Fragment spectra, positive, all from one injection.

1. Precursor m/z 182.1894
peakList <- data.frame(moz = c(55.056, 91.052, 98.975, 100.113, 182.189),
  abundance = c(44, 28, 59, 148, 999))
Composition C12H24N+; not identified further. RT 0.5 min.
Annotated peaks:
- m/z 182.189 C12H24N+ precursor
- m/z 100.113 C6H14N+ loss of C6H10

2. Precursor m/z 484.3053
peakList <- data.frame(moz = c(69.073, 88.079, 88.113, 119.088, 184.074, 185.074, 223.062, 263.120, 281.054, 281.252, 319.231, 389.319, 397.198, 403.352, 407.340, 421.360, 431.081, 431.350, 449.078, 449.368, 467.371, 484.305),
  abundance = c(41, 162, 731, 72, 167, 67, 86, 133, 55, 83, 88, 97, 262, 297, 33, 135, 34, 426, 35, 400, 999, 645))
Not annotated. RT 1.2 min.

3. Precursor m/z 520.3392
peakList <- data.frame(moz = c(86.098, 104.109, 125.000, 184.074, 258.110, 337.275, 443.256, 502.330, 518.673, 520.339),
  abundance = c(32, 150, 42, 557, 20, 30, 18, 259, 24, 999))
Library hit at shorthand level: LPC 18:2 | C26H50NO7P | [M+H]+. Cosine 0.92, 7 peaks. RT 1.4 min.
Annotated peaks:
- m/z 520.339 C26H51NO7P+ precursor
- m/z 502.330 C26H49NO6P+ loss of H2O
- m/z 443.256 C23H40O6P+ loss of C3H11NO
- m/z 337.275 C21H37O3+
- m/z 258.110 C8H21NO6P+
- m/z 184.074 C5H15NO4P+
- m/z 125.000 C2H6O4P+

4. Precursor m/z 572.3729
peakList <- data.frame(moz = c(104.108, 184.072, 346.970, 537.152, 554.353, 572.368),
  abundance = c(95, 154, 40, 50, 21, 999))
Fragments are those of a lysophosphatidylcholine. Mass fits LPC 22:4, C30H54NO7P, as [M+H]+. RT 1.9 min.

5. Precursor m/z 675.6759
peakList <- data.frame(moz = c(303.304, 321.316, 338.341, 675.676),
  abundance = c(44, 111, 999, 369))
Composition C44H87N2O2+; not identified further. RT 4.6 min.
Annotated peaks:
- m/z 675.676 C44H87N2O2+ precursor
- m/z 338.341 C22H44NO+
- m/z 321.316 C22H41O+
- m/z 303.304 C22H39+

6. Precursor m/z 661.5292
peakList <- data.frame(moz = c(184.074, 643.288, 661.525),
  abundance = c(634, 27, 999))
C36H74N2O6P+; most likely C36H73N2O6P as [M+H]+. No structure assigned. RT 4.8 min.
Annotated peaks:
- m/z 661.525 C36H74N2O6P+ precursor
- m/z 184.074 C5H15NO4P+

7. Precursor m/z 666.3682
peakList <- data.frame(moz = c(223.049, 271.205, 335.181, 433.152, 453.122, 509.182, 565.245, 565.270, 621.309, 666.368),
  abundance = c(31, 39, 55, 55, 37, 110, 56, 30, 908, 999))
C37H45FN9O2+ fits the precursor and fragments; [M+H]+ of C37H44FN9O2. Structure not assigned. RT 4.8 min.
Annotated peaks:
- m/z 666.368 C37H45FN9O2+ precursor
- m/z 621.309 C35H38FN8O2+ loss of C2H7N
- m/z 565.245 C31H30FN8O2+
- m/z 509.182 C27H22FN8O2+
- m/z 453.122 C23H14FN8O2+
- m/z 335.181 C23H24FO+

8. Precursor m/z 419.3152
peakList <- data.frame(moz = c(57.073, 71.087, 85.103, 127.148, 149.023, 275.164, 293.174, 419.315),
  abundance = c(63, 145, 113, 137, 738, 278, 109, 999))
Composition C26H43O4+; not identified further. Likely class: Benzene and substituted derivatives. RT 5.0 min.
Annotated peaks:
- m/z 419.315 C26H43O4+ precursor
- m/z 293.174 C17H25O4+
- m/z 275.164 C17H23O3+
- m/z 149.023 C8H5O3+
- m/z 127.148 C9H19+

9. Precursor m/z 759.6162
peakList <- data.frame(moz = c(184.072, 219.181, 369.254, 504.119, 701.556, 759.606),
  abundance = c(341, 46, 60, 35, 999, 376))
Unknown. RT 5.3 min.

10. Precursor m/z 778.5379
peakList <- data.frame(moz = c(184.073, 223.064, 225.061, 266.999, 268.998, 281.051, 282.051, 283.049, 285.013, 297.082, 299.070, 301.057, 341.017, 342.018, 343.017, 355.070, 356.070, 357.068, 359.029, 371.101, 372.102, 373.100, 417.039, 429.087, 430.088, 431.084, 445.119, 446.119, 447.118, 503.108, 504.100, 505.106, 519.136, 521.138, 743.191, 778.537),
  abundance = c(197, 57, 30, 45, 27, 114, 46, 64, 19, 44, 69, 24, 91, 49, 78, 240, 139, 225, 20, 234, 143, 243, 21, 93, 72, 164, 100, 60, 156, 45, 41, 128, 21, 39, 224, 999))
phosphatidylcholine; PC 36:6; C44H76NO8P; [M+H]+. Sum composition; the individual chains are not resolved. RT 5.5 min.
Annotated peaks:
- m/z 778.537 C44H77NO8P+ precursor
- m/z 299.070 C20H11O3+
- m/z 184.073 C5H15NO4P+

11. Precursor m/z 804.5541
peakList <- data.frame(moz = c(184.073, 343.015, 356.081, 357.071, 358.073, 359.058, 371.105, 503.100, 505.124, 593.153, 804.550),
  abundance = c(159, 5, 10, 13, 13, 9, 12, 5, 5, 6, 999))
Fragments are those of a phosphatidylcholine. Mass fits PC 38:7, C46H78NO8P, as [M+H]+. Sum composition; the individual chains are not resolved. RT 5.5 min.
Annotated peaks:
- m/z 804.550 C46H79NO8P+ precursor
- m/z 184.073 C5H15NO4P+

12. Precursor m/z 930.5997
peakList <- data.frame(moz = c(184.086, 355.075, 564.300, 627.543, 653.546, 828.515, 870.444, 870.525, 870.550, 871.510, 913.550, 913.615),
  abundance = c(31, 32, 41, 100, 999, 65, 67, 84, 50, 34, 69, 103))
Lipid: PI 40:5 (C49H85O13P, [M+NH4]+). RT 6.0 min.
Annotated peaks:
- m/z 870.550 C46H81NO12P+ loss of C3H8O
- m/z 828.515 C47H75NO9P+

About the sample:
Run type: pooled QC
Dataset: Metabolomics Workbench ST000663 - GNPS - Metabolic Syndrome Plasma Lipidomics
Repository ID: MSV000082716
